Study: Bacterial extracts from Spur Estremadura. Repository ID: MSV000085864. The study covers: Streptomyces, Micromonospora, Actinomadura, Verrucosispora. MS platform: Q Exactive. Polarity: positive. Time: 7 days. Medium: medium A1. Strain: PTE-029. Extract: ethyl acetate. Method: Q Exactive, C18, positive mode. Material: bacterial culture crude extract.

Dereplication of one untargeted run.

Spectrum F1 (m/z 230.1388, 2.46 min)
4-15%	101.0603 [C5H9O2+], 136.0757 [C8H10NO+], 158.0598
15-50%	95.0496 [C6H7O+], 107.0496 [C7H7O+], 124.0758 [C7H10NO+], 212.1068, 230.1381 [C11H20NO4+ precursor]
>50%	113.0600 [C6H9O2+], 118.0865 [C5H12NO2+]
ID: Composition C11H20NO4+; not identified further. Estimated probability 1.00.

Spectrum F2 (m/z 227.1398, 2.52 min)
4-15%	153.0655 [C7H9N2O2+], 199.1440 [C10H19N2O2+]
15-50%	86.0605 [C4H8NO+], 86.0969 [C5H12N+], 90.9771, 125.0710 [C6H9N2O+], 209.1284 [C11H17N2O2+], 209.1644
>50%	100.1124 [C6H14N+], 227.1396 [C11H19N2O3+ precursor]
ID: C11H19N2O3+; most likely C11H18N2O3 as [M+H]+. No structure assigned. Estimated probability 0.98.

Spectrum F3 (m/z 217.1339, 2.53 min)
<4%	93.0705 [C7H9+], 103.0544 [C8H7+], 147.0802 [C10H11O+], 199.1228 [C13H15N2+]
4-15%	80.9484, 91.0545 [C7H7+]
15-50%	129.0699 [C10H9+]
>50%	97.0764 [C5H9N2+], 121.0649 [C8H9O+], 217.1332 [C13H17N2O+ precursor]
ID: Composition C13H17N2O+; not identified further. Estimated probability 0.99.

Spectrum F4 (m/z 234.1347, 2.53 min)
<4%	137.0457, 138.0497, 162.0771, 174.1124
4-15%	87.0446, 123.0792 [C6H9N3+•], 199.0978 [C11H11N4+], 216.1241 [C11H14N5+]
15-50%	234.1345 [C11H16N5O+ precursor]
>50%	150.0774 [C6H8N5+]
ID: C11H16N5O+; most likely C11H15N5O as [M+H]+. No structure assigned. Class: Imidazopyrimidines. Estimated probability 0.97.
Possible structures for C11H15N5O [M+H]+ (probability): 2-methyl-4-[(9-methylpurin-6-yl)amino]but-2-en-1-ol, CC(=CCNc1ncnc2c1ncn2C)CO (0.30); 2-methyl-4-[(7-methylpurin-6-yl)amino]but-2-en-1-ol, CC(=CCNc1ncnc2ncn(C)c12)CO (0.04); CC(=CCNc1ncn(C)c2ncnc1-2)CO (in silico) (0.04); CC(=CCN(C)c1ncnc2nc[nH]c12)CO (in silico) (0.03); other (0.59)

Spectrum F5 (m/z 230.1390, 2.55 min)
4-15%	100.0762 [C5H10NO+], 101.0600 [C5H9O2+], 121.0649 [C8H9O+]
15-50%	95.0496 [C6H7O+], 107.0494 [C7H7O+], 113.0600 [C6H9O2+], 124.0759 [C7H10NO+], 212.1069, 230.1379 [C11H20NO4+ precursor]
>50%	118.0864 [C5H12NO2+]
ID: Composition C11H20NO4+; not identified further. Estimated probability 1.00.

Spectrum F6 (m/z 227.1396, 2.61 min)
4-15%	86.0606 [C4H8NO+], 125.0711 [C6H9N2O+], 149.1073 [C9H13N2+]
15-50%	86.0969 [C5H12N+], 90.9771, 191.1178 [C11H15N2O+], 209.1284 [C11H17N2O2+], 209.1643
>50%	100.1125 [C6H14N+], 227.1398 [C11H19N2O3+ precursor]
ID: C11H19N2O3+; most likely C11H18N2O3 as [M+H]+. No structure assigned. Class: Carboxylic acids and derivatives. Estimated probability 0.97.

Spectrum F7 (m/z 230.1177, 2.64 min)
4-15%	100.0761 [C5H10NO+], 121.0649 [C8H9O+], 212.1075 [C14H14NO+]
15-50%	95.0496 [C6H7O+], 113.0600 [C6H9O2+], 212.0897, 230.1182 [C14H16NO2+ precursor]
>50%	107.0495 [C7H7O+], 118.0865, 124.0759 [C7H10NO+]
ID: Composition C14H16NO2+; not identified further. Estimated probability 1.00.

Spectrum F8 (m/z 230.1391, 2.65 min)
4-15%	95.0496 [C6H7O+], 121.0650 [C8H9O+], 136.0760 [C8H10NO+], 212.0895, 212.1073
15-50%	113.0600 [C6H9O2+], 230.1377 [C11H20NO4+ precursor]
>50%	107.0495 [C7H7O+], 118.0864 [C5H12NO2+], 124.0758 [C7H10NO+]
ID: Composition C11H20NO4+; not identified further. Estimated probability 0.96.

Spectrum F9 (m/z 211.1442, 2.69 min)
<4%	114.0915 [C6H12NO+], 155.1543 [C9H19N2+], 168.0493, 177.0546
4-15%	98.0605 [C5H8NO+], 138.1277 [C9H16N+], 183.1492 [C10H19N2O+], 193.1337 [C11H17N2O+]
15-50%	86.0970 [C5H12N+]
>50%	211.1441 [C11H19N2O2+ precursor]
ID: C11H19N2O2+; most likely C11H18N2O2 as [M+H]+. No structure assigned. Estimated probability 0.72.

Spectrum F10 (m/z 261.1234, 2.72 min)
<4%	86.0605
4-15%	98.0604 [C5H8NO+], 120.0809, 147.0440 [C9H7O2+], 154.0736, 155.0813 [C7H11N2O2+], 233.1282 [C13H17N2O2+]
15-50%	107.0494 [C7H7O+]
>50%	136.0757 [C8H10NO+], 261.1231 [C14H17N2O3+ precursor]
ID: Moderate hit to cyclo(tyrosyl-prolyl), O=C1C(Cc2ccc(O)cc2)N=C(O)C2CCCN12; C14H16N2O3 as [M+H]+. The formula is firmer than the structure.

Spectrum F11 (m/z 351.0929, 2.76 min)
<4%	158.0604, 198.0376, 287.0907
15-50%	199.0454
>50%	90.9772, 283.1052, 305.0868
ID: Not annotated.

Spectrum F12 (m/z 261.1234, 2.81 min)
<4%	113.0712 [C5H9N2O+], 120.0810
4-15%	98.0604 [C5H8NO+], 147.0440 [C9H7O2+], 154.0736, 155.0814 [C7H11N2O2+ (*C1N=C(O)C2CCCN2C1=O)], 233.1283 [C13H17N2O2+]
15-50%	107.0495 [C7H7O+ hydroxybenzyl]
>50%	136.0757 [C8H10NO+ tyrosine immonium], 261.1232 [C14H17N2O3+ precursor]
ID: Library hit: cyclo(tyrosyl-prolyl); C14H16N2O3; [M+H]+; O=C1C(Cc2ccc(O)cc2)N=C(O)C2CCCN12. (Carboxylic acids and derivatives)
